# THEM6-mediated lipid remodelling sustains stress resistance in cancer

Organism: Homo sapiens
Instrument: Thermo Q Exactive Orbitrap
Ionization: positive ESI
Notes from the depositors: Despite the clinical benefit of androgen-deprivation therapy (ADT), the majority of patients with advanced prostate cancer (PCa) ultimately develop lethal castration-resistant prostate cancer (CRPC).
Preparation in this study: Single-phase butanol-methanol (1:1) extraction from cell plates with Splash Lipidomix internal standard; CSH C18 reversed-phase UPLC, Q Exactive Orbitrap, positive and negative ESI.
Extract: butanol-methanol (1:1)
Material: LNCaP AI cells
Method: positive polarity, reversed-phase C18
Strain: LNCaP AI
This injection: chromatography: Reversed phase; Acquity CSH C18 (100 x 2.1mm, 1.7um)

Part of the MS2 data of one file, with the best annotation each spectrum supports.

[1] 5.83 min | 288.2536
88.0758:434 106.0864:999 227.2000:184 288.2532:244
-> Main product ions: 227.2000 C14H27O2+, 106.0864 C4H12NO2+, 88.0758 C4H10NO+. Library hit: Lauryl diethanolamide; C16H33NO3; [M+H]+; CCCCCCCCCCCC(=O)N(CCO)CCO. Chain, branch and double-bond positions are not determined.

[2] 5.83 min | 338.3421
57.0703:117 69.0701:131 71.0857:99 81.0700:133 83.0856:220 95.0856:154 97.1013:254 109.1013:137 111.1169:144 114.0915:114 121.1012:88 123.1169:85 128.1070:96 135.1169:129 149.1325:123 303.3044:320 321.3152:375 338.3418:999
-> [M+H]+ of FA 22:1 amide, C22H43NO; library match, given at the level the spectrum supports.

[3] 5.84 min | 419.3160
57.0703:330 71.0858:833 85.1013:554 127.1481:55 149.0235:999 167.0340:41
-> Main product ions: 149.0235 C8H5O3+, 85.1013 C6H13+, 71.0858 C5H11+. Level 4: C26H43O4+.

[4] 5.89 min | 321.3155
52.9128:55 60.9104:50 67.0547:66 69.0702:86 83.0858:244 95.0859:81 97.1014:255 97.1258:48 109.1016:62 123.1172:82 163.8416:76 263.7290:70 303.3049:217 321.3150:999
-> Fragments: 97.1014 C7H13+, 83.0858 C6H11+. Ion formula C22H41O+; adduct and structure open. Estimated probability 0.99.

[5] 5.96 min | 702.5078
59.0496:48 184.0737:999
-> Peaks explained: 184.0737 C5H15NO4P+, 59.0496 C3H7O+. Lipid: PC 30:2 (C38H72NO8P, [M+H]+). Only the total of carbons and double bonds is known.

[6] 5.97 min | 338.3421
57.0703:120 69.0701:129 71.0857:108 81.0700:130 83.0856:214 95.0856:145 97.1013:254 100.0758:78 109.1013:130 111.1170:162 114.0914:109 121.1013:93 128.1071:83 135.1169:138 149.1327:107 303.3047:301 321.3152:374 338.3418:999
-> Losses: H3N (ammonia) to 321.3152. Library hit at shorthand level: FA 22:1 amide | C22H43NO | [M+H]+.

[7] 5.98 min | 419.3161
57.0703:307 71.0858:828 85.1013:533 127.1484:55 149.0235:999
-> Main product ions: 149.0235 C8H5O3+, 85.1013 C6H13+, 71.0858 C5H11+. Precursor ion composition C26H43O4+; no structure assigned.

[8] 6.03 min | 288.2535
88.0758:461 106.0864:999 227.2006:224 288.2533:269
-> Fragment formulas: 227.2006 C14H27O2+, 106.0864 C4H12NO2+, 88.0758 C4H10NO+. [M+H]+ of C16H33NO3: Lauryl diethanolamide, CCCCCCCCCCCC(=O)N(CCO)CCO, or an isomer much like it. Estimated probability 0.99.
Candidates for C16H33NO3 [M+H]+, with the chance of each: Lauryl diethanolamide, CCCCCCCCCCCC(=O)N(CCO)CCO (0.16) | not listed (0.84)

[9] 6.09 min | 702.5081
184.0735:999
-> Lipid: PC 30:2 (C38H72NO8P, [M+H]+).

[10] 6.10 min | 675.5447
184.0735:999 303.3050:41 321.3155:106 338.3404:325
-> Fragments: 321.3155 C22H41O+, 303.3050 C22H39+, 184.0735 C5H15NO4P+. Level 3: SM 32:1;O2 | C37H75N2O6P | [M+H]+.

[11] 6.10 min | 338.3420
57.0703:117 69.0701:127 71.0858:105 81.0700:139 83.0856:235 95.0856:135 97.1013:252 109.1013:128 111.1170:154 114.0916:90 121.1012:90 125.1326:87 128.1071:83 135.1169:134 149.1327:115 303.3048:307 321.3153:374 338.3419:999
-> Neutral losses: H3N (ammonia) to 321.3153. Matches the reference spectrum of FA 22:1 amide: C22H43NO, ion [M+H]+. Double-bond position and branching are not determined. Co-elutes with 10, which gives this ion as a fragment: possibly formed in the source.

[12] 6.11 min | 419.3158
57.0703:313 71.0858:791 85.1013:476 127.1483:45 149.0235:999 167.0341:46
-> Fragment formulas: 149.0235 C8H5O3+, 71.0858 C5H11+. Level 4: C26H42O4 | [M+H]+.

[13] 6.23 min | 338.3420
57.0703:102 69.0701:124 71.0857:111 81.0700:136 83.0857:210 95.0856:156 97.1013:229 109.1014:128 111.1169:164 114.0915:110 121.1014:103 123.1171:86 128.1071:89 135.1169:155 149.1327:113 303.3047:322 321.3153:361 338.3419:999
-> [M+H]+ of FA 22:1 amide, C22H43NO; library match, given at the level the spectrum supports.

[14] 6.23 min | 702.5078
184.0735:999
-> Level 3: PC 30:2 | C38H72NO8P | [M+H]+. Only the total of carbons and double bonds is known.

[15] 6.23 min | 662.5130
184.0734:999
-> ether phosphatidylcholine; PC O-28:1; C36H72NO7P; [M+H]+.

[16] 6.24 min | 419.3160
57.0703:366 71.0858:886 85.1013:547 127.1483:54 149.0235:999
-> Fragment formulas: 149.0235 C8H5O3+, 85.1013 C6H13+, 71.0858 C5H11+. Precursor ion composition C26H43O4+; no structure assigned.

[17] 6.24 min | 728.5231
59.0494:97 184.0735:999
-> Fragments: 184.0735 C5H15NO4P+, 59.0494 C3H7O+. [M+H]+ of PC 32:3, C40H74NO8P (rule-based lipid annotation). Sum composition; the individual chains are not resolved.

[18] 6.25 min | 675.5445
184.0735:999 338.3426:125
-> Peaks explained: 338.3426 C22H44NO+, 184.0735 C5H15NO4P+. Lipid: SM 32:1;O2 (C37H75N2O6P, [M+H]+).

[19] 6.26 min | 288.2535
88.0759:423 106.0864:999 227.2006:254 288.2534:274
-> Fragment formulas: 227.2006 C14H27O2+, 106.0864 C4H12NO2+, 88.0759 C4H10NO+. Level 2: Lauryl diethanolamide | C16H33NO3 | [M+H]+ | N(CCO)(CCO)C(=O)CCCCCCCCCCC The spectrum does not place double bonds or branches.

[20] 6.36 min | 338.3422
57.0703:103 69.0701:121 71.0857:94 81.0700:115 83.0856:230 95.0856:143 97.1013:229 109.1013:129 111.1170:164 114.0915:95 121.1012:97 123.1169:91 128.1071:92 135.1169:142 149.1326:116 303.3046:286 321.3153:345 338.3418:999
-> Fragments: 321.3153 C22H41O+, 303.3046 C22H39+, 83.0856 C6H11+. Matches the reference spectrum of FA 22:1 amide: C22H43NO, ion [M+H]+.

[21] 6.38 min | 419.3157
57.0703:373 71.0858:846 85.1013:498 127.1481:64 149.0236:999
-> Fragment formulas: 149.0236 C8H5O3+, 71.0858 C5H11+. Formula only (level 4): ion C26H43O4+; adduct uncertain.

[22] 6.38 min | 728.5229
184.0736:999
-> Lipid: PC 32:3 (C40H74NO8P, [M+H]+).

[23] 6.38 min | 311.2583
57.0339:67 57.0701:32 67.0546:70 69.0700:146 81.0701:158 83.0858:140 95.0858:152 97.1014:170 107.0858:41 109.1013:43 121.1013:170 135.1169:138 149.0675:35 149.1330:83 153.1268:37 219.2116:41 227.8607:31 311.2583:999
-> Peaks explained: 121.1013 C9H13+, 97.1014 C7H13+, 95.0858 C7H11+, 83.0858 C6H11+, 81.0701 C6H9+, 69.0700 C5H9+. Ion formula C19H35O3+; adduct and structure open. Estimated probability 1.00.

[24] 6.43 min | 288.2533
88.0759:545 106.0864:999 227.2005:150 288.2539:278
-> [M+H]+ of C16H33NO3: Lauryl diethanolamide, CCCCCCCCCCCC(=O)N(CCO)CCO, or an isomer much like it. Estimated probability 0.99.
Candidates for C16H33NO3 [M+H]+, with the chance of each: Lauryl diethanolamide, CCCCCCCCCCCC(=O)N(CCO)CCO (0.16) | not listed (0.84)

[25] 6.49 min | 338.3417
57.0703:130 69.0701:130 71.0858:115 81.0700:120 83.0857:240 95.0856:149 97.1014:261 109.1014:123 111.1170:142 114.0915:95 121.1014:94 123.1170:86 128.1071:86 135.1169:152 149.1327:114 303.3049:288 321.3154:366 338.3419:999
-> Main product ions: 321.3154 C22H41O+, 303.3049 C22H39+, 135.1169 C10H15+, 97.1014 C7H13+, 95.0856 C7H11+, 83.0857 C6H11+. C22H43NO, seen as [M+H]+: FA 22:1 amide.

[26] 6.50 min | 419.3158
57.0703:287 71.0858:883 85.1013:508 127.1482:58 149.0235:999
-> Assigned ions: 149.0235 C8H5O3+, 71.0858 C5H11+. Precursor ion composition C26H43O4+; no structure assigned.

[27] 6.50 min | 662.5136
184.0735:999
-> Lipid: PC O-28:1 (C36H72NO7P, [M+H]+). Sum composition; the individual chains are not resolved.

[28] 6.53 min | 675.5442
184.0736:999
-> Likely formula C37H75N2O6P ([M+H]+, ion C37H76N2O6P+). Estimated probability 0.95.

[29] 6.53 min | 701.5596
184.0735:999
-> Lipid SM 34:2;O2 (C39H77N2O6P, [M+H]+); chains and positions are not fixed. Estimated probability 0.99.
